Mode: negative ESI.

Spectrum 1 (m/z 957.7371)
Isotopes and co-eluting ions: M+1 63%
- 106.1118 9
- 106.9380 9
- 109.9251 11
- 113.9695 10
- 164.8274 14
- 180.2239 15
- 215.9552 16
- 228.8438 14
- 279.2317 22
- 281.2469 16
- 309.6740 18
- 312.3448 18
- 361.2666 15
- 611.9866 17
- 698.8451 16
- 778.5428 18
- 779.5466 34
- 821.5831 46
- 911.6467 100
No confident match or formula. Retention 607 s. Collision energy 35.

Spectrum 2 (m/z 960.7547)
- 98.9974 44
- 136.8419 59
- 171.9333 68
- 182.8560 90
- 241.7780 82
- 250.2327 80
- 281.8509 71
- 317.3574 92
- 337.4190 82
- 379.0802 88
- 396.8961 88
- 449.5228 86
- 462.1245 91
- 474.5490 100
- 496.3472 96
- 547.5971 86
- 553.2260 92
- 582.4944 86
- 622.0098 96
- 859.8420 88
Not annotated. Retention 608 s. Collision energy 35.

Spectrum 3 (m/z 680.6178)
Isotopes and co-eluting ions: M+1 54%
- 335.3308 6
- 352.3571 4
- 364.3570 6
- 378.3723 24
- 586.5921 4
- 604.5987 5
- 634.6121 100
Composition C42H82NO5-; not identified further. Class: Sphingolipids. Retention 609 s. Collision energy 35.
Fragment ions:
m/z 634.6121 C41H80NO3- (CH2O2 lost)
m/z 604.5987 C40H78NO2- (C2H4O3 lost)
m/z 378.3723 C25H48NO-
m/z 364.3570 C24H46NO-
m/z 352.3571 C23H46NO-
m/z 335.3308 C23H43O-

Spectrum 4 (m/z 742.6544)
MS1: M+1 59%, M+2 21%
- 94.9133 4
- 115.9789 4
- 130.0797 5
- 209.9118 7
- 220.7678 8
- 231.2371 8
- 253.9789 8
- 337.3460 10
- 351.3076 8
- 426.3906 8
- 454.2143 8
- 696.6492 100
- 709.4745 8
Composition C44H88NO7-; not identified further. Class: Sphingolipids. Retention 609 s. Collision energy 35.
Fragment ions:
m/z 696.6492 C43H86NO5- (CH2O2 lost)
m/z 337.3460 C23H45O-

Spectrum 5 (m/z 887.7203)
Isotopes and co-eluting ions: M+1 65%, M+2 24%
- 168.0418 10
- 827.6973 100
[M+HCOO]- of SM 44:1;O2, C49H99N2O6P (rule-based lipid annotation). Retention 611 s. Collision energy 35.
Fragment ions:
m/z 827.6973 C48H96N2O6P- (C2H4O2 lost)
m/z 168.0418 C4H11NO4P-

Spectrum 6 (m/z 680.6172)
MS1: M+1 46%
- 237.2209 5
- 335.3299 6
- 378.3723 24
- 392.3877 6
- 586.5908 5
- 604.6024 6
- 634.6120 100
Composition C42H82NO5-; not identified further. Class: Sphingolipids. Retention 615 s. Collision energy 35.
Fragment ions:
m/z 634.6120 C41H80NO3- (CH2O2 lost)
m/z 604.6024 C40H78NO2- (C2H4O3 lost)
m/z 586.5908 C40H76NO- (C2H6O4 lost)
m/z 392.3877 C26H50NO-
m/z 378.3723 C25H48NO-
m/z 335.3299 C23H43O-
m/z 237.2209 C16H29O-

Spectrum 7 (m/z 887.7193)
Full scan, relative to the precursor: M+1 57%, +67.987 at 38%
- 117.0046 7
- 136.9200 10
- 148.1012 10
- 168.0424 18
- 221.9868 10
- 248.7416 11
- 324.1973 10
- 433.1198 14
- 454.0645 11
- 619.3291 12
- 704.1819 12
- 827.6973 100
[M+HCOO]- of SM 44:1;O2, C49H99N2O6P (rule-based lipid annotation). Retention 618 s. Collision energy 35.
Fragment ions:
m/z 827.6973 C48H96N2O6P- (C2H4O2 lost)
m/z 168.0424 C4H11NO4P-

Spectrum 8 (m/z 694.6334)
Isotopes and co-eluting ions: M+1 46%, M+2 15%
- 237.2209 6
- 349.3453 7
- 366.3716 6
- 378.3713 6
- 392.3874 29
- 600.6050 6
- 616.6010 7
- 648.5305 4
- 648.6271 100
Composition C43H84NO5-; not identified further. Class: Sphingolipids. Retention 623 s. Collision energy 35.
Fragment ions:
m/z 648.6271 C42H82NO3- (CH2O2 lost)
m/z 616.6010 C41H78NO2- (C2H6O3 lost)
m/z 600.6050 C41H78NO- (C2H6O4 lost)
m/z 392.3874 C26H50NO-
m/z 378.3713 C25H48NO-
m/z 366.3716 C24H48NO-
m/z 349.3453 C24H45O-
m/z 237.2209 C16H29O-

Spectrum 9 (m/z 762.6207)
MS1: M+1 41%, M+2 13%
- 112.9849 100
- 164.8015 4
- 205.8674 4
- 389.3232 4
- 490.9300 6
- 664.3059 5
Composition C44H85NNaO7-; not identified further. Another ion of the same compound would help confirm this. Retention 630 s. Collision energy 35.
Fragment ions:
m/z 112.9849 C2H2NaO4-

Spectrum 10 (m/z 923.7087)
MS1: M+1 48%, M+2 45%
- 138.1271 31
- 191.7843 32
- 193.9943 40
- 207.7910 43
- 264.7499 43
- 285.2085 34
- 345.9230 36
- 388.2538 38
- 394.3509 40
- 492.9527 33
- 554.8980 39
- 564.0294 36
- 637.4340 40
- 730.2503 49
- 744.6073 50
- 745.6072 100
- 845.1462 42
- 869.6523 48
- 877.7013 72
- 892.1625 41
Unknown. Retention 632 s. Collision energy 35.

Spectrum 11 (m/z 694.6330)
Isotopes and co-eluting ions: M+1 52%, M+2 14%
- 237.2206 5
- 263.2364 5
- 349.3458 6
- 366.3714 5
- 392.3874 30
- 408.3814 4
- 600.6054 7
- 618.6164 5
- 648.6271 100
Composition C43H84NO5-; not identified further. Class: Sphingolipids. Retention 634 s. Collision energy 35.
Fragment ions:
m/z 648.6271 C42H82NO3- (CH2O2 lost)
m/z 618.6164 C41H80NO2- (C2H4O3 lost)
m/z 600.6054 C41H78NO- (C2H6O4 lost)
m/z 408.3814 C26H50NO2-
m/z 392.3874 C26H50NO-
m/z 366.3714 C24H48NO-
m/z 349.3458 C24H45O-
m/z 263.2364 C18H31O-
m/z 237.2206 C16H29O-

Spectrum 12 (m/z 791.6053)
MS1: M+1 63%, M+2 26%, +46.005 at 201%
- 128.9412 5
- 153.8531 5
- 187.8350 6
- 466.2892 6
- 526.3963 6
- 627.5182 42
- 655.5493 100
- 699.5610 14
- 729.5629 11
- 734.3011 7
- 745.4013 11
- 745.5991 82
No annotation. Retention 635 s. Collision energy 35.

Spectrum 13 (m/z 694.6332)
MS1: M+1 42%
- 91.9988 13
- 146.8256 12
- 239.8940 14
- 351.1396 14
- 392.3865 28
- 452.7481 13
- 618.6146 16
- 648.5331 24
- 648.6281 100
Composition C43H84NO5-; not identified further. Retention 641 s. Collision energy 35.
Fragment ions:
m/z 648.6281 C42H82NO3- (CH2O2 lost)
m/z 618.6146 C41H80NO2- (C2H4O3 lost)
m/z 392.3865 C26H50NO-
m/z 91.9988 CH2NO4-

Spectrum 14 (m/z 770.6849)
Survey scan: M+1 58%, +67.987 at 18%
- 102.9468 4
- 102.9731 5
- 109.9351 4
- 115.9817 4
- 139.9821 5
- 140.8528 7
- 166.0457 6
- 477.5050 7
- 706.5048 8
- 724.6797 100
Composition C46H92NO7-; not identified further. Class: Sphingolipids. Retention 643 s. Collision energy 35.
Fragment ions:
m/z 724.6797 C45H90NO5- (CH2O2 lost)
m/z 139.9821 CH2NO7-

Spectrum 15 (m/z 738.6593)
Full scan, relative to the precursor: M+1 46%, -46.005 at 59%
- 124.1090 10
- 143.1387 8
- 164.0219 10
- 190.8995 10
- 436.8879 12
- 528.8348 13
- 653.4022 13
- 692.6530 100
Composition C45H88NO6-; not identified further. Class: Sphingolipids. Retention 644 s. Collision energy 35.
Fragment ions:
m/z 692.6530 C44H86NO4- (CH2O2 lost)

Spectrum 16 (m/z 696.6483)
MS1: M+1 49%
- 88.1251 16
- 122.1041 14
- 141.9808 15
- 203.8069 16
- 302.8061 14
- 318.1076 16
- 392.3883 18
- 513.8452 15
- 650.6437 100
Composition C43H86NO5-; not identified further. Class: Sphingolipids. Retention 649 s. Collision energy 35.
Fragment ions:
m/z 650.6437 C42H84NO3- (CH2O2 lost)
m/z 392.3883 C26H50NO-

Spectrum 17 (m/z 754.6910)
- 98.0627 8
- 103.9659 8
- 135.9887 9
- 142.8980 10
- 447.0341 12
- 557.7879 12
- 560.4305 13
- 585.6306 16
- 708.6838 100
Composition C46H92NO6-; not identified further. Class: Sphingolipids. Retention 652 s. Collision energy 35.
Fragment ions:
m/z 708.6838 C45H90NO4- (CH2O2 lost)
m/z 585.6306 C42H81-
m/z 135.9887 C2H2NO6-

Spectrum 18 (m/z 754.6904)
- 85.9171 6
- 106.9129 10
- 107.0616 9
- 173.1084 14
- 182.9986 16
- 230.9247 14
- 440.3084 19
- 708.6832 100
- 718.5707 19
Composition C46H92NO6-; not identified further. Class: Sphingolipids. Retention 658 s. Collision energy 35.
Fragment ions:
m/z 708.6832 C45H90NO4- (CH2O2 lost)

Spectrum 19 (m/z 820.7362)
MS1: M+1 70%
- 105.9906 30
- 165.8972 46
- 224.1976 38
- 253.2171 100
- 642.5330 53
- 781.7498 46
No confident match or formula. Retention 668 s. Collision energy 35.

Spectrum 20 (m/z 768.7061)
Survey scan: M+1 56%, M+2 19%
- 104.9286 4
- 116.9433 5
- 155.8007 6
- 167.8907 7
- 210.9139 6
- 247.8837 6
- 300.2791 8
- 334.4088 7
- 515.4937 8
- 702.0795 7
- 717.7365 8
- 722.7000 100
Composition C47H94NO6-; not identified further. Class: Sphingolipids. Retention 673 s. Collision energy 35.
Fragment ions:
m/z 722.7000 C46H92NO4- (CH2O2 lost)

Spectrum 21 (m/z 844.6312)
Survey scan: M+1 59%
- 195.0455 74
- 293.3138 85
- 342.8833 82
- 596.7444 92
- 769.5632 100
No confident match or formula. Retention 680 s. Collision energy 35.

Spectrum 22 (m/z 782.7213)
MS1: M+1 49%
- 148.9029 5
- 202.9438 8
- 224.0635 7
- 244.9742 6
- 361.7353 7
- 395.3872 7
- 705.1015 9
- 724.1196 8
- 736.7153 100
Composition C48H96NO6-; not identified further. Class: Sphingolipids. Retention 684 s. Collision energy 35.
Fragment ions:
m/z 736.7153 C47H94NO4- (CH2O2 lost)
m/z 395.3872 C26H51O2-

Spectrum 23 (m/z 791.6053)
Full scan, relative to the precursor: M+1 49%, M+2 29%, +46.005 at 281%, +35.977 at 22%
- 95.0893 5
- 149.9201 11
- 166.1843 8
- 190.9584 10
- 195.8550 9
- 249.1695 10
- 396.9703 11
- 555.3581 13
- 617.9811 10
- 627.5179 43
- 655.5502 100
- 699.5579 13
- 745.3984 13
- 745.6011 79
No annotation. Retention 686 s. Collision energy 35.

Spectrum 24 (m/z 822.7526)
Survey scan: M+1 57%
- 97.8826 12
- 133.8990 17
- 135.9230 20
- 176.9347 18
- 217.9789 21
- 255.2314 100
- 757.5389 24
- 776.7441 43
Composition C51H100NO6-; not identified further. Retention 695 s. Collision energy 35.
Fragment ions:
m/z 776.7441 C50H98NO4- (CH2O2 lost)
m/z 255.2314 C16H31O2-

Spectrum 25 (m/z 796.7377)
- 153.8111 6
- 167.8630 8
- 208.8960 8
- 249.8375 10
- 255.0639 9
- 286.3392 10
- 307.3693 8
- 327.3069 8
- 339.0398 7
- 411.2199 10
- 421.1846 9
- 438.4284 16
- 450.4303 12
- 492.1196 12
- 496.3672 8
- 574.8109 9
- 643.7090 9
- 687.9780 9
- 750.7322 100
Composition C49H98NO6-; not identified further. Class: Sphingolipids. Retention 695 s. Collision energy 35.
Fragment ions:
m/z 750.7322 C48H96NO4- (CH2O2 lost)
m/z 643.7090 C46H91-
m/z 450.4303 C29H56NO2-
m/z 438.4284 C28H56NO2-

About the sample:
Organism: Homo sapiens
Mass spectrometer: Obitrap ID-X Tribrid
Clinical group: deceased body donor
Time: 2-10 days (fresh, pre-placement)
Method: HILIC, negative ESI, metabolomics
Material: tibial bone
Decomposition stage: Fresh
Project: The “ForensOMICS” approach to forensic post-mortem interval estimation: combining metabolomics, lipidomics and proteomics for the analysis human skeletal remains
